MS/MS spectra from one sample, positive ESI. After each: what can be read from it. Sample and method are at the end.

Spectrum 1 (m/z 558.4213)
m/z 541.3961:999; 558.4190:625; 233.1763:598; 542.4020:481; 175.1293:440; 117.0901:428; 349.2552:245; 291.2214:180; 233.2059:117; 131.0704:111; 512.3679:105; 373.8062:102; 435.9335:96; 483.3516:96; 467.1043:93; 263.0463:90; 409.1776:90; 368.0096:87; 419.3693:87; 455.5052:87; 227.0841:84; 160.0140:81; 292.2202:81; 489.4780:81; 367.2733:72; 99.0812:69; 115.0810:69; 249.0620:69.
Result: Composition C27H60NO10+; not identified further. Another ion of the same compound would help confirm this. Confidence 0.91. Observed at 5.4 min.
Peak formulas, by exact mass: m/z 558.4190 C27H60NO10+ precursor; m/z 541.3961 C27H57O10+ (loss of NH3); m/z 483.3516 C24H51O9+ (loss of C3H9NO); m/z 419.3693 C24H51O5+; m/z 131.0704 C6H11O3+; m/z 117.0901 C6H13O2+; m/z 99.0812 C6H11O+

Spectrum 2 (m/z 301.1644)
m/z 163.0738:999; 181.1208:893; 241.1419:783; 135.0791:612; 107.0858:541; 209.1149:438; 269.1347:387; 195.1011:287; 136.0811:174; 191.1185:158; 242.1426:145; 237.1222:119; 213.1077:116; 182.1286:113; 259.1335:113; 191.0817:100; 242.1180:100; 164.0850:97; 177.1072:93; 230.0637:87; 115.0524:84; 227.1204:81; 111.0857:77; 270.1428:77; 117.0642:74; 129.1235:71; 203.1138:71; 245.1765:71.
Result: Ion C15H25O6+, likely [M+H]+ of C15H24O6; structure open. Confidence 0.94. Observed at 5.7 min.
Peak formulas, by exact mass: m/z 241.1419 C13H21O4+ (loss of C2H4O2); m/z 209.1149 C12H17O3+ (loss of C3H8O3); m/z 195.1011 C11H15O3+; m/z 181.1208 C11H17O2+; m/z 163.0738 C10H11O2+; m/z 135.0791 C9H11O+; m/z 107.0858 C8H11+

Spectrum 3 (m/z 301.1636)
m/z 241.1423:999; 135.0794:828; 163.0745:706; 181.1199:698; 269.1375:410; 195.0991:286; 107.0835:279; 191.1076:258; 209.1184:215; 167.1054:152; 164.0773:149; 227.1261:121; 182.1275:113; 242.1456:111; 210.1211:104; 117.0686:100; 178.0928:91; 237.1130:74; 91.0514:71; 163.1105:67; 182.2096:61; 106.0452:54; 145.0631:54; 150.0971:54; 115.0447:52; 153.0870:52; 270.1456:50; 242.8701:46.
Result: Ion C15H25O6+, likely [M+H]+ of C15H24O6; structure open. Confidence 0.96. Observed at 5.7 min.
Peak formulas, by exact mass: m/z 269.1375 C14H21O5+ (loss of CH4O); m/z 241.1423 C13H21O4+ (loss of C2H4O2); m/z 237.1130 C13H17O4+ (loss of C2H8O2); m/z 227.1261 C12H19O4+ (loss of C3H6O2); m/z 209.1184 C12H17O3+ (loss of C3H8O3); m/z 191.1076 C12H15O2+; m/z 167.1054 C10H15O2+; m/z 163.1105 C11H15O+; m/z 163.0745 C10H11O2+; m/z 145.0631 C10H9O+; m/z 135.0794 C9H11O+; m/z 117.0686 C9H9+

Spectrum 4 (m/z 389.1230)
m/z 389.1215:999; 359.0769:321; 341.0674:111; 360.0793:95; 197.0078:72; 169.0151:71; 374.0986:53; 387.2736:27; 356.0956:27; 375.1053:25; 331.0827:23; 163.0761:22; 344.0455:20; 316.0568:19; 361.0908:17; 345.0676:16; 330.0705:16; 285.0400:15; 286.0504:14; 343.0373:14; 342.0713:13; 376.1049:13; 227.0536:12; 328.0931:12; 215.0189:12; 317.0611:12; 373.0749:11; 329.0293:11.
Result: Level 3: C20H20O8 | [M+H]+ | 5-Demethylnobiletin or isomer | c1cc(OC)c(OC)cc1-c1cc(=O)c2c(O)c(OC)c(OC)c(OC)c2o1. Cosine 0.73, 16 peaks. Observed at 6.0 min.
Peak formulas, by exact mass: m/z 389.1215 C20H21O8+ precursor; m/z 359.0769 C18H15O8+ (loss of C2H6); m/z 341.0674 C18H13O7+ (loss of C2H8O); m/z 331.0827 C17H15O7+ (loss of C3H6O); m/z 227.0536 C10H11O6+; m/z 215.0189 C8H7O7+; m/z 197.0078 C8H5O6+; m/z 163.0761 C10H11O2+

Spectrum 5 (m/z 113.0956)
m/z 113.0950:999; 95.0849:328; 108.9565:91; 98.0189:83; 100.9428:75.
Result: Ion C7H13O+, likely [M+H]+ of C7H12O; structure open. Confidence 0.92. Observed at 7.8 min.
Peak formulas, by exact mass: m/z 113.0950 C7H13O+ precursor; m/z 95.0849 C7H11+ (loss of H2O)
Candidates for C7H12O [M+H]+, with the chance of each: 37% 2-methylcyclohexanone, CC1CCCCC1=O; 5% 5-Methyl-5-hexen-2-one, C=C(C)CCC(C)=O; 3% 2-ethyl-4-methylideneoxolane, C=C1COC(CC)C1; 55% not listed

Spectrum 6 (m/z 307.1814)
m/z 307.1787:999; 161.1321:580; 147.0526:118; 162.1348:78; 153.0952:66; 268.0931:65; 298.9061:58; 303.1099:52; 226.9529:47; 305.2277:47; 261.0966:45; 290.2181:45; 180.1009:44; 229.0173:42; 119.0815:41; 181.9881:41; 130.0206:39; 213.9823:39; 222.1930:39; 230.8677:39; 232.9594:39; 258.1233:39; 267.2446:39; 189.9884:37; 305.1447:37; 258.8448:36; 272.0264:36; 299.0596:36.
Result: Composition C20H23N2O+; not identified further. Confidence 0.98. Observed at 8.2 min.
Peak formulas, by exact mass: m/z 307.1787 C20H23N2O+ precursor; m/z 161.1321 C12H17+

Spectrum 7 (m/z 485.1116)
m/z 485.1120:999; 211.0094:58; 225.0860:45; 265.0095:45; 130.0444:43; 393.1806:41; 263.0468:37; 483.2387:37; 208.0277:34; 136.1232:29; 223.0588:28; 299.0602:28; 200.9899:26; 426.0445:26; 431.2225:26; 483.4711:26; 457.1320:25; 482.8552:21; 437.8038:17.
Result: Composition C23H21F3N2NaO3S+; not identified further. Another ion of the same compound would help confirm this. Confidence 0.90. Observed at 9.2 min.

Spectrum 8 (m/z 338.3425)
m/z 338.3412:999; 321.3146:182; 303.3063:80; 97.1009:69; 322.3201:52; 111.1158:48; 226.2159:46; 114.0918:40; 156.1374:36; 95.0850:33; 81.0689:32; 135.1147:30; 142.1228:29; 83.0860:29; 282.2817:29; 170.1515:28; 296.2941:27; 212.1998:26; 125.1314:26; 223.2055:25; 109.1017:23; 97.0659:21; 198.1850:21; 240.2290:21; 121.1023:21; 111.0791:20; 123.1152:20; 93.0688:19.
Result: Ion C22H44NO+, likely [M+H]+ of C22H43NO; structure open. Confidence 0.95. Observed at 11.4 min.
Peak formulas, by exact mass: m/z 338.3412 C22H44NO+ precursor; m/z 321.3146 C22H41O+ (loss of NH3); m/z 303.3063 C22H39+ (loss of H2O + NH3); m/z 296.2941 C19H38NO+ (loss of C3H6); m/z 226.2159 C14H28NO+; m/z 223.2055 C15H27O+; m/z 212.1998 C13H26NO+; m/z 198.1850 C12H24NO+; m/z 156.1374 C9H18NO+; m/z 142.1228 C8H16NO+; m/z 125.1314 C9H17+; m/z 123.1152 C9H15+; m/z 114.0918 C6H12NO+; m/z 111.1158 C8H15+; m/z 111.0791 C7H11O+; m/z 109.1017 C8H13+; m/z 97.1009 C7H13+; m/z 95.0850 C7H11+; m/z 93.0688 C7H9+; m/z 83.0860 C6H11+; m/z 81.0689 C6H9+

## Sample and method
Species: Citrus sinensis
Mass spectrometer: maXis 4G
Preparation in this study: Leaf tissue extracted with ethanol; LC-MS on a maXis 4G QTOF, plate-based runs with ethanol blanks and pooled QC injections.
Run details: material: leaf; extract: ethanol; strain: Valencia orange
Dataset: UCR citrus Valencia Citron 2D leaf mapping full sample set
